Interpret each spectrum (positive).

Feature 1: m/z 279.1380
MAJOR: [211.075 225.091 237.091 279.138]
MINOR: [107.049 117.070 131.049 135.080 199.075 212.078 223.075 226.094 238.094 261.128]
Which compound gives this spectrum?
Composition C19H19O2+; not identified further. Elutes at 144 s.
Peak assignments: m/z 279.138 precursor | m/z 261.128 C19H17O+ (loss of H2O) | m/z 237.091 C16H13O2+ (loss of C3H6) | m/z 225.091 C15H13O2+ (loss of C4H6) | m/z 223.075 C15H11O2+ (loss of C4H8) | m/z 211.075 C14H11O2+ (loss of C5H8) | m/z 199.075 C13H11O2+ (loss of C6H8) | m/z 135.080 C9H11O+ (loss of C10H8O) | m/z 131.049 C9H7O+ (loss of C10H12O) | m/z 117.070 C9H9+ (loss of C10H10O2) | m/z 107.049 C7H7O+ (loss of C12H12O)

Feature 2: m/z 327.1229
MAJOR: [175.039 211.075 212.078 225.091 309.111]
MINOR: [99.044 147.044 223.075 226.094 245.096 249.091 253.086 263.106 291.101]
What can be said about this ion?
Composition C19H19O5+; not identified further. Elutes at 146 s.
Peak assignments: m/z 309.111 C19H17O4+ (loss of H2O) | m/z 291.101 C19H15O3+ (loss of 2 H2O) | m/z 263.106 C18H15O2+ (loss of CH2O2 + H2O) | m/z 253.086 C16H13O3+ (loss of C3H6O2) | m/z 249.091 C17H13O2+ (loss of C2H6O3) | m/z 245.096 C18H13O+ (loss of CH6O4) | m/z 225.091 C15H13O2+ (loss of C4H6O3) | m/z 223.075 C15H11O2+ (loss of C4H8O3) | m/z 211.075 C14H11O2+ (loss of C5H8O3) | m/z 175.039 C10H7O3+ (loss of C9H12O2) | m/z 147.044 C9H7O2+ (loss of C10H12O3) | m/z 99.044 C5H7O2+

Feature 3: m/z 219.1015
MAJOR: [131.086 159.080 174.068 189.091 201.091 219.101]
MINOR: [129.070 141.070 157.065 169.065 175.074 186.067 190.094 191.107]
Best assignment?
Composition C13H15O3+; not identified further. Elutes at 147 s.
Peak assignments: m/z 219.101 precursor | m/z 201.091 C13H13O2+ (loss of H2O) | m/z 191.107 C12H15O2+ (loss of CO) | m/z 189.091 C12H13O2+ (loss of CH2O) | m/z 186.067 C12H10O2+• | m/z 174.068 C11H10O2+• | m/z 169.065 C12H9O+ (loss of CH6O2) | m/z 159.080 C11H11O+ (loss of C2H4O2) | m/z 157.065 C11H9O+ (loss of C2H6O2) | m/z 141.070 C11H9+ (loss of C2H6O3) | m/z 131.086 C10H11+ (loss of C3H4O3) | m/z 129.070 C10H9+ (loss of C3H6O3)

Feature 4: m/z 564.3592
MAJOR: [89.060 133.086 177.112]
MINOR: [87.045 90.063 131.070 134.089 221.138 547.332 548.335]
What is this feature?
Level 2: dodecaethylene glycol | C24H50O13 | [M+NH4]+ | OCCOCCOCCOCCOCCOCCOCCOCCOCCOCCOCCOCCO. Elutes at 147 s.
Peak assignments: m/z 547.332 C24H51O13+ (loss of NH3) | m/z 221.138 C10H21O5+ (piece *CCOCCOCCOCCOCCO) | m/z 177.112 C8H17O4+ (piece *CCOCCOCCOCCO) | m/z 133.086 C6H13O3+ (piece *CCOCCOCCO) | m/z 131.070 C6H11O3+ | m/z 89.060 C4H9O2+ (piece *CCOCCO) | m/z 87.045 C4H7O2+

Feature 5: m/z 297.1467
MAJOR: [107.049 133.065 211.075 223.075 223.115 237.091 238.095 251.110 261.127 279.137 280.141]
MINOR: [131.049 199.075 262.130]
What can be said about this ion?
C19H21O3+; most likely C19H20O3 as [M+H]+. No structure assigned. Elutes at 151 s.
Peak assignments: m/z 279.137 C19H19O2+ (loss of H2O) | m/z 261.127 C19H17O+ (loss of 2 H2O) | m/z 237.091 C16H13O2+ (loss of C3H8O) | m/z 223.075 C15H11O2+ (loss of C4H10O) | m/z 211.075 C14H11O2+ (loss of C5H10O) | m/z 199.075 C13H11O2+ (loss of C6H10O) | m/z 133.065 C9H9O+ (loss of C10H12O2) | m/z 131.049 C9H7O+ (loss of C10H14O2) | m/z 107.049 C7H7O+ (loss of C12H14O2)

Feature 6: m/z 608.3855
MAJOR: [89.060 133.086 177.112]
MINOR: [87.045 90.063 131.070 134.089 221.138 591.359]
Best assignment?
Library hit: HO-PEG13-OH; C26H54O14; [M+NH4]+; OCCOCCOCCOCCOCCOCCOCCOCCOCCOCCOCCOCCOCCO. Elutes at 151 s.
Peak assignments: m/z 221.138 C10H21O5+ (piece *CCOCCOCCOCCOCCO) | m/z 177.112 C8H17O4+ (piece *CCOCCOCCOCCO) | m/z 133.086 C6H13O3+ (piece *CCOCCOCCO) | m/z 89.060 C4H9O2+ (piece *CCOCCO) | m/z 87.045 C4H7O2+

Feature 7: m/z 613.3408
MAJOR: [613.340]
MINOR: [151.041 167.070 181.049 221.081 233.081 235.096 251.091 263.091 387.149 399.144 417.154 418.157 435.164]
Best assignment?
No confident match or formula. Elutes at 151 s.

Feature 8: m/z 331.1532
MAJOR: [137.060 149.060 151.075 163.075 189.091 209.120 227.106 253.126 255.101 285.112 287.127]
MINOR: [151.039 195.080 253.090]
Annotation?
C19H23O5+; most likely C19H22O5 as [M+H]+. No structure assigned. Elutes at 152 s.
Peak assignments: m/z 287.127 C17H19O4+ (loss of C2H4O) | m/z 285.112 C17H17O4+ (loss of C2H6O) | m/z 255.101 C16H15O3+ (loss of C3H8O2) | m/z 227.106 C15H15O2+ (loss of C4H8O3) | m/z 195.080 C14H11O+ (loss of C5H12O4) | m/z 189.091 C12H13O2+ (loss of C7H10O3) | m/z 163.075 C10H11O2+ (loss of C9H12O3) | m/z 151.075 C9H11O2+ (loss of C10H12O3) | m/z 151.039 C8H7O3+ (loss of C11H16O2) | m/z 149.060 C9H9O2+ (loss of C10H14O3) | m/z 137.060 C8H9O2+ (loss of C11H14O3)

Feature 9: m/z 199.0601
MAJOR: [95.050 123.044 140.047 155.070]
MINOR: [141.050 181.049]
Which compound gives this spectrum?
[M+H]+ of Syringic acid (C9H10O5); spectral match. COc1cc(C(=O)O)cc(OC)c1O. Elutes at 153 s.
Peak assignments: m/z 181.049 C9H9O4+ (loss of H2O) | m/z 155.070 C8H11O3+ (loss of CO2) | m/z 140.047 C7H8O3+• | m/z 123.044 C7H7O2+ (loss of C2H4O3) | m/z 95.050 C6H7O+ (loss of C3H4O4)

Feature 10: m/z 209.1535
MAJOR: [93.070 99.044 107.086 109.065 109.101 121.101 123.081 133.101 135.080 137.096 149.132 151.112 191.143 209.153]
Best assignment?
Composition C13H21O2+; not identified further. Elutes at 153 s.
Peak assignments: m/z 209.153 precursor | m/z 191.143 C13H19O+ (loss of H2O) | m/z 151.112 C10H15O+ (loss of C3H6O) | m/z 149.132 C11H17+ (loss of C2H4O2) | m/z 137.096 C9H13O+ (loss of C4H8O) | m/z 135.080 C9H11O+ (loss of C4H10O) | m/z 133.101 C10H13+ (loss of C3H8O2) | m/z 109.101 C8H13+ (loss of C5H8O2) | m/z 109.065 C7H9O+ (loss of C6H12O) | m/z 107.086 C8H11+ (loss of C5H10O2) | m/z 99.044 C5H7O2+ (loss of C8H14) | m/z 93.070 C7H9+ (loss of C6H12O2)

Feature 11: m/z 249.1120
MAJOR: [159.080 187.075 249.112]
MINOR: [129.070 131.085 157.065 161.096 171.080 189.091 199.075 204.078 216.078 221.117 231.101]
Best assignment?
Composition C14H17O4+; not identified further. Elutes at 153 s.
Peak assignments: m/z 249.112 precursor | m/z 231.101 C14H15O3+ (loss of H2O) | m/z 221.117 C13H17O3+ (loss of CO) | m/z 216.078 C13H12O3+• | m/z 204.078 C12H12O3+• | m/z 199.075 C13H11O2+ (loss of CH6O2) | m/z 189.091 C12H13O2+ (loss of C2H4O2) | m/z 187.075 C12H11O2+ (loss of C2H6O2) | m/z 171.080 C12H11O+ (loss of C2H6O3) | m/z 161.096 C11H13O+ (loss of C3H4O3) | m/z 159.080 C11H11O+ (loss of C3H6O3) | m/z 157.065 C11H9O+ (loss of C3H8O3) | m/z 131.085 C10H11+ (loss of C4H6O4) | m/z 129.070 C10H9+ (loss of C4H8O4)

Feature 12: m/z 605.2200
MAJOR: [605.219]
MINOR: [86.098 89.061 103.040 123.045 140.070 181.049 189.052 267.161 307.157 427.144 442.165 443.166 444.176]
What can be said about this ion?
Unassigned. Elutes at 154 s.

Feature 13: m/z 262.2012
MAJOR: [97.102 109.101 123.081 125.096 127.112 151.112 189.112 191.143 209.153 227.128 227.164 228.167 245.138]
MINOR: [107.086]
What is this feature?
C13H28NO4+; most likely C13H24O4 as [M+NH4]+. No structure assigned. Elutes at 154 s.
Peak assignments: m/z 227.164 C13H23O3+ (loss of H2O + NH3) | m/z 209.153 C13H21O2+ (loss of 2 H2O + NH3) | m/z 191.143 C13H19O+ (loss of H9NO3) | m/z 189.112 C9H17O4+ (loss of C4H11N) | m/z 151.112 C10H15O+ (loss of C3H13NO3) | m/z 127.112 C8H15O+ (loss of C5H13NO3) | m/z 109.101 C8H13+ (loss of C5H15NO4) | m/z 107.086 C8H11+ (loss of C5H17NO4) | m/z 97.102 C7H13+ (loss of C6H15NO4)

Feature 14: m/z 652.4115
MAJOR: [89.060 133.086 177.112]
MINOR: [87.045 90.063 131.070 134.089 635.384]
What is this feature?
Level 3: C28H58O15 | [M+NH4]+ | HO-PEG14-OH or isomer | OCCOCCOCCOCCOCCOCCOCCOCCOCCOCCOCCOCCOCCOCCO. Elutes at 155 s.
Peak assignments: m/z 177.112 C8H17O4+ | m/z 133.086 C6H13O3+ | m/z 131.070 C6H11O3+ | m/z 89.060 C4H9O2+ | m/z 87.045 C4H7O2+

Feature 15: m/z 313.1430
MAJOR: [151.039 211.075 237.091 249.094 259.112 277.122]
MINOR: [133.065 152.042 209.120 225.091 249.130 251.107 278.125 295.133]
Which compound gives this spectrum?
Composition C19H21O4+; not identified further. Elutes at 157 s.
Peak assignments: m/z 295.133 C19H19O3+ (loss of H2O) | m/z 277.122 C19H17O2+ (loss of 2 H2O) | m/z 259.112 C19H15O+ (loss of 3 H2O) | m/z 251.107 C17H15O2+ (loss of C2H6O2) | m/z 237.091 C16H13O2+ (loss of C3H8O2) | m/z 225.091 C15H13O2+ (loss of C4H8O2) | m/z 211.075 C14H11O2+ (loss of C5H10O2) | m/z 151.039 C8H7O3+ (loss of C11H14O) | m/z 133.065 C9H9O+ (loss of C10H12O3)

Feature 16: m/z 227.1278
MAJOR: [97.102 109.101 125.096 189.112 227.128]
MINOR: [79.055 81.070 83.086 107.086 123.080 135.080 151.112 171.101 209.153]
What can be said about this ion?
Composition C12H19O4+; not identified further. Possibly formed in the source. Elutes at 160 s.
Peak assignments: m/z 227.128 precursor | m/z 189.112 C9H17O4+ (loss of C3H2) | m/z 171.101 C9H15O3+ (loss of C3H4O) | m/z 151.112 C10H15O+ (loss of C2H4O3) | m/z 135.080 C9H11O+ (loss of C3H8O3) | m/z 109.101 C8H13+ (loss of C4H6O4) | m/z 107.086 C8H11+ (loss of C4H8O4) | m/z 97.102 C7H13+ (loss of C5H6O4) | m/z 83.086 C6H11+ (loss of C6H8O4) | m/z 81.070 C6H9+ (loss of C6H10O4) | m/z 79.055 C6H7+ (loss of C6H12O4)

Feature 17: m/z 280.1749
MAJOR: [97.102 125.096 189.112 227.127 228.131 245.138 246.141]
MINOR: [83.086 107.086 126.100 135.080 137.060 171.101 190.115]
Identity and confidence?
C12H26NO6+; most likely C12H22O6 as [M+NH4]+. No structure assigned. Elutes at 161 s.
Peak assignments: m/z 245.138 C12H21O5+ (loss of H2O + NH3) | m/z 227.127 C12H19O4+ (loss of 2 H2O + NH3) | m/z 189.112 C9H17O4+ (loss of C3H9NO2) | m/z 171.101 C9H15O3+ (loss of C3H11NO3) | m/z 137.060 C8H9O2+ (loss of C4H17NO4) | m/z 135.080 C9H11O+ (loss of C3H15NO5) | m/z 107.086 C8H11+ (loss of C4H15NO6) | m/z 97.102 C7H13+ (loss of C5H13NO6) | m/z 83.086 C6H11+ (loss of C6H15NO6)

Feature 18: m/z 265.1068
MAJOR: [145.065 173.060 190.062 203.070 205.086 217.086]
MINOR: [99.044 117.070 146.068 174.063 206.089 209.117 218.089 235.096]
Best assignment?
Composition C14H17O5+; not identified further. Elutes at 162 s.
Peak assignments: m/z 235.096 C13H15O4+ (loss of CH2O) | m/z 217.086 C13H13O3+ (loss of CH4O2) | m/z 209.117 C12H17O3+ (loss of C2O2) | m/z 205.086 C12H13O3+ (loss of C2H4O2) | m/z 203.070 C12H11O3+ (loss of C2H6O2) | m/z 190.062 C11H10O3+• | m/z 173.060 C11H9O2+ (loss of C3H8O3) | m/z 145.065 C10H9O+ (loss of C4H8O4) | m/z 117.070 C9H9+ (loss of C5H8O5) | m/z 99.044 C5H7O2+ (loss of C9H10O3)

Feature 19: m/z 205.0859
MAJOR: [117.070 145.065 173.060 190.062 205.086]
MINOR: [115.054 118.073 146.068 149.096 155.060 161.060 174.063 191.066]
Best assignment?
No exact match. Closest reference: Sinapyl alcohol, COc1cc(C=CCO)cc(OC)c1O ([M+H-H2O]+ 193.0859), shifted by +12.0000 (+C). That gives C12H13O3+. The scaffold is a hypothesis. Possibly an in-source product of scan 18. Elutes at 163 s.
Peak assignments: m/z 205.086 precursor | m/z 190.062 C11H10O3+• | m/z 173.060 C11H9O2+ (loss of CH4O) | m/z 161.060 C10H9O2+ (loss of C2H4O) | m/z 145.065 C10H9O+ (loss of C2H4O2) | m/z 117.070 C9H9+ (loss of C3H4O3) | m/z 115.054 C9H7+ (loss of C3H6O3)

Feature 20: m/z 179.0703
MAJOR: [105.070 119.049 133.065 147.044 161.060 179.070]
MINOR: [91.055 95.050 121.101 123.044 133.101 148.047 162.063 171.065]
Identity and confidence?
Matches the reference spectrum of Coniferyl aldehyde. Formula C10H10O3, ion [M+H]+, structure COc1cc(C=CC=O)ccc1O. Elutes at 165 s.
Peak assignments: m/z 179.070 precursor | m/z 161.060 C10H9O2+ (loss of H2O) | m/z 147.044 C9H7O2+ coumaroyl acylium | m/z 133.065 C9H9O+ (loss of CH2O2) | m/z 123.044 C7H7O2+ (piece *c1ccc(O)c(OC)c1) | m/z 119.049 C8H7O+ (loss of C2H4O2) | m/z 105.070 C8H9+ (loss of C2H2O3) | m/z 95.050 C6H7O+ (loss of C4H4O2) | m/z 91.055 C7H7+ benzyl/tropylium

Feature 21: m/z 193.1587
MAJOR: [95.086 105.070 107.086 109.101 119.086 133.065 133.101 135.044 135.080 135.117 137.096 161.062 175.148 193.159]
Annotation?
Composition C13H21O+; not identified further. Elutes at 165 s.
Peak assignments: m/z 193.159 precursor | m/z 175.148 C13H19+ (loss of H2O) | m/z 137.096 C9H13O+ (loss of C4H8) | m/z 135.117 C10H15+ (loss of C3H6O) | m/z 135.080 C9H11O+ (loss of C4H10) | m/z 133.101 C10H13+ (loss of C3H8O) | m/z 119.086 C9H11+ (loss of C4H10O) | m/z 109.101 C8H13+ (loss of C5H8O) | m/z 107.086 C8H11+ (loss of C5H10O) | m/z 105.070 C8H9+ (loss of C5H12O) | m/z 95.086 C7H11+ (loss of C6H10O)

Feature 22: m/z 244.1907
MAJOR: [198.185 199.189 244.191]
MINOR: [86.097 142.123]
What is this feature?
C13H26NO3+; most likely C13H25NO3 as [M+H]+. No structure assigned. Elutes at 168 s.
Peak assignments: m/z 244.191 precursor | m/z 198.185 C12H24NO+ (loss of CH2O2) | m/z 142.123 C8H16NO+ (loss of C5H10O2) | m/z 86.097 C5H12N+ (loss of C8H14O3)

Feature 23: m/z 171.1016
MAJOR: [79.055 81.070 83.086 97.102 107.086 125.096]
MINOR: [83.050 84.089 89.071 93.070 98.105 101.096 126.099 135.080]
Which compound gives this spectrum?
Composition C9H15O3+; not identified further. Elutes at 169 s.
Peak assignments: m/z 107.086 C8H11+ (loss of CH2O2 + H2O) | m/z 97.102 C7H13+ (loss of C2H2O3) | m/z 93.070 C7H9+ (loss of C2H6O3) | m/z 83.086 C6H11+ (loss of C3H4O3) | m/z 83.050 C5H7O+ (loss of C4H8O2) | m/z 81.070 C6H9+ (loss of C3H6O3) | m/z 79.055 C6H7+ (loss of C3H8O3)

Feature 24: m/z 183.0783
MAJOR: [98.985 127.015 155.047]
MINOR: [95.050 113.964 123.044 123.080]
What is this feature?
Triethyl phosphate, CCOP(=O)(OCC)OCC; C6H15O4P, [M+H]+. No standard was run. Class: Organic phosphoric acids and derivatives. Elutes at 169 s.
Ranked candidates for C6H15O4P [M+H]+: Triethyl phosphate, CCOP(=O)(OCC)OCC: 0.96 | other: 0.04
Peak assignments: m/z 155.047 C4H12O4P+ (loss of C2H4) | m/z 127.015 C2H8O4P+ (loss of C4H8) | m/z 98.985 H4O4P+ (loss of C6H12) | m/z 95.050 C6H7O+ (loss of H9O3P)

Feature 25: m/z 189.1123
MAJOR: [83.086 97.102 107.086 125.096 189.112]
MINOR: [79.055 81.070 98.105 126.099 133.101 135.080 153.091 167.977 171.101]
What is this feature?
C9H17O4+; most likely C9H16O4 as [M+H]+. No structure assigned. Class: Fatty Acyls. Elutes at 169 s.
Ranked candidates for C9H16O4 [M+H]+: Azelaic acid, O=C(O)CCCCCCCC(=O)O: 0.50 | 3-ethylheptanedioic acid, CCC(CCCC(=O)O)CC(=O)O: 0.03 | 3,4-dimethylheptanedioic acid, CC(CCC(=O)O)C(C)CC(=O)O: 0.03 | other: 0.44
Peak assignments: m/z 189.112 precursor | m/z 171.101 C9H15O3+ (loss of H2O) | m/z 153.091 C9H13O2+ (loss of 2 H2O) | m/z 135.080 C9H11O+ (loss of 3 H2O) | m/z 107.086 C8H11+ (loss of CH6O4) | m/z 97.102 C7H13+ (loss of C2H4O4) | m/z 83.086 C6H11+ (loss of C3H6O4) | m/z 81.070 C6H9+ (loss of C3H8O4) | m/z 79.055 C6H7+ (loss of C3H10O4)

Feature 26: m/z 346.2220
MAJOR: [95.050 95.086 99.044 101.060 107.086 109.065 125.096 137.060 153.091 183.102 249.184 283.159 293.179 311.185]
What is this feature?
Composition C17H32NO6+; not identified further. Elutes at 170 s.
Peak assignments: m/z 311.185 C17H27O5+ (loss of H2O + NH3) | m/z 249.184 C16H25O2+ (loss of CH7NO4) | m/z 183.102 C10H15O3+ (loss of C7H17NO3) | m/z 153.091 C9H13O2+ (loss of C8H19NO4) | m/z 137.060 C8H9O2+ | m/z 109.065 C7H9O+ | m/z 107.086 C8H11+ | m/z 101.060 C5H9O2+ | m/z 99.044 C5H7O2+ | m/z 95.086 C7H11+ | m/z 95.050 C6H7O+

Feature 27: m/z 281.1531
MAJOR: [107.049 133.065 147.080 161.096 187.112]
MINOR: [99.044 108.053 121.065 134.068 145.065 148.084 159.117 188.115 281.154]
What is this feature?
Composition C19H21O2+; not identified further. Elutes at 171 s.
Peak assignments: m/z 281.154 precursor | m/z 187.112 C13H15O+ (loss of C6H6O) | m/z 161.096 C11H13O+ (loss of C8H8O) | m/z 159.117 C12H15+ (loss of C7H6O2) | m/z 147.080 C10H11O+ (loss of C9H10O) | m/z 145.065 C10H9O+ (loss of C9H12O) | m/z 133.065 C9H9O+ (loss of C10H12O) | m/z 121.065 C8H9O+ (loss of C11H12O) | m/z 107.049 C7H7O+ (loss of C12H14O) | m/z 99.044 C5H7O2+ (loss of C14H14)

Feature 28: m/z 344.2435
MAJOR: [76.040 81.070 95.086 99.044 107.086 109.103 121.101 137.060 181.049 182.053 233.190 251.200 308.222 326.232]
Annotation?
Best ion formula, uncertain: C18H34NO5+. Elutes at 173 s.
Ranked candidates for C18H33NO5 [M+H]+: O=C(O)CNC(=O)CCCCCCCCC(=O)CCCCCCO (in silico): 0.13 | other: 0.87
Peak assignments: m/z 326.232 C18H32NO4+ (loss of H2O) | m/z 308.222 C18H30NO3+ (loss of 2 H2O) | m/z 251.200 C16H27O2+ (loss of C2H7NO3) | m/z 233.190 C16H25O+ (loss of C2H9NO4) | m/z 181.049 C9H9O4+ (loss of C9H25NO) | m/z 137.060 C8H9O2+ | m/z 107.086 C8H11+ | m/z 99.044 C5H7O2+ | m/z 95.086 C7H11+ | m/z 81.070 C6H9+ | m/z 76.040 C2H6NO2+

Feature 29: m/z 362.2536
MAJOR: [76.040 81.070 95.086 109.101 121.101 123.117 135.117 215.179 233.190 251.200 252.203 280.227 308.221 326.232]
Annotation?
C18H36NO6+; most likely C18H35NO6 as [M+H]+. No structure assigned. Elutes at 174 s.
Ranked candidates for C18H35NO6 [M+H]+: O=C(O)CNC(=O)CCCCCCCC(O)C(O)CCCCCCO (in silico): 0.16 | other: 0.84
Peak assignments: m/z 326.232 C18H32NO4+ (loss of 2 H2O) | m/z 308.221 C18H30NO3+ (loss of 3 H2O) | m/z 280.227 C17H30NO2+ (loss of CH6O4) | m/z 251.200 C16H27O2+ (loss of C2H9NO4) | m/z 233.190 C16H25O+ (loss of C2H11NO5) | m/z 215.179 C16H23+ (loss of C2H13NO6) | m/z 135.117 C10H15+ | m/z 123.117 C9H15+ | m/z 109.101 C8H13+ | m/z 95.086 C7H11+ | m/z 81.070 C6H9+ | m/z 76.040 C2H6NO2+

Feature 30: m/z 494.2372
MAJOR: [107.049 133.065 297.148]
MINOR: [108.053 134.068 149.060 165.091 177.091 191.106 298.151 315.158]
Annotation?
Level 2: 1,7-bis(4-hydroxyphenyl)-5-[(2R,3R,4S,5S,6R)-3,4,5-trihydroxy-6-(hydroxymethyl)oxan-2-yl]oxyheptan-3-one | C25H32O9 | [M+NH4]+ | c1(CCC(=O)CC(CCc2ccc(O)cc2)OC2OC(CO)C(O)C(O)C2O)ccc(O)cc1 Regioisomers cannot be ruled out by MS2. Elutes at 174 s.
Peak assignments: m/z 315.158 C19H23O4+ (loss of C6H13NO5) | m/z 297.148 C19H21O3+ (loss of C6H15NO6) | m/z 191.106 C12H15O2+ | m/z 177.091 C11H13O2+ | m/z 165.091 C10H13O2+ | m/z 149.060 C9H9O2+ | m/z 133.065 C9H9O+ | m/z 107.049 C7H7O+

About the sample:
Listed for the study as a whole: Homo sapiens, environmental samples
Acquired on: Orbitrap (Q-Exactive)
Preparation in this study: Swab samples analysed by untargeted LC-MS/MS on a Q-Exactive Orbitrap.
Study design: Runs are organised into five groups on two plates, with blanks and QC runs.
Material: swab
Accession: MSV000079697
